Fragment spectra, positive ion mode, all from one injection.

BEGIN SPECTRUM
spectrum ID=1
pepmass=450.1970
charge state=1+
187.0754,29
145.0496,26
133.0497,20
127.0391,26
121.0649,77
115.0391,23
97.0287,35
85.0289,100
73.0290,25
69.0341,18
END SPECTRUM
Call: [M+NH4]+ of C19H28O11. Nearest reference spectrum Darendoside A, C(COC1OC(CO)C(O)C(O)C1OC1OCC(O)(CO)C1O)c1ccc(O)cc1; the fit is partial, so an isomer is as likely. Could also be osmanthuside H (OCC1(O)COC(OCC2OC(OCCc3ccc(O)cc3)C(O)C(O)C2O)C1O). Retention 1.1 min.
Peaks: 69.0341 = C4H5O+; 73.0290 = C3H5O2+; 85.0289 = C4H5O2+; 97.0287 = C5H5O2+; 115.0391 = C5H7O3+; 121.0649 = C8H9O+; 127.0391 = C6H7O3+; 133.0497 = C5H9O4+; 145.0496 = C6H9O4+; 187.0754 = C12H11O2+

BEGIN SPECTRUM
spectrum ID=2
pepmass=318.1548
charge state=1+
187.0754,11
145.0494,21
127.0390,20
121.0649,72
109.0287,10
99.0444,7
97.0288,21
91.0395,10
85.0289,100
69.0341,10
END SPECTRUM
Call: [M+NH4]+ of 2-[4-(2-hydroxyethyl)phenoxy]-6-(hydroxymethyl)oxane-3,4,5-triol (C14H20O7); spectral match. OCCc1ccc(OC2OC(CO)C(O)C(O)C2O)cc1 Could also be Salidroside (OCC1OC(OCCc2ccc(O)cc2)C(O)C(O)C1O). Retention 1.2 min.
Peaks: 69.0341 = C4H5O+; 85.0289 = C4H5O2+; 91.0395 = C3H7O3+; 97.0288 = C5H5O2+; 99.0444 = C5H7O2+; 109.0287 = C6H5O2+; 121.0649 = C8H9O+; 127.0390 = C6H7O3+; 145.0494 = C6H9O4+; 187.0754 = C12H11O2+

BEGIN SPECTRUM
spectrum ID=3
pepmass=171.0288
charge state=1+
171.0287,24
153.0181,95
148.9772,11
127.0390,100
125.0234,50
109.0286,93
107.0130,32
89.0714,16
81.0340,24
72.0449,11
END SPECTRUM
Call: Putatively Gallic acid (C7H6O5, [M+H]+): O=C(O)c1cc(O)c(O)c(O)c1. Retention 1.6 min.
Peaks: 81.0340 = C5H5O+; 109.0286 = C6H5O2+; 125.0234 = C6H5O3+; 127.0390 = C6H7O3+; 153.0181 = C7H5O4+; 171.0287 = C7H7O5+ precursor

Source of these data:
Sample origin: Euphorbiaceae
Acquired on: Q-Exactive Plus
Preparation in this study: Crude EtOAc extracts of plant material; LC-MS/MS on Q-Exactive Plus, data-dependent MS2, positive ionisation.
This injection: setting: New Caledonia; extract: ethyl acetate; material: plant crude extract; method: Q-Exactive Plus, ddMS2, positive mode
Project: New Caledonian Euphorbiaceae part2
Accession: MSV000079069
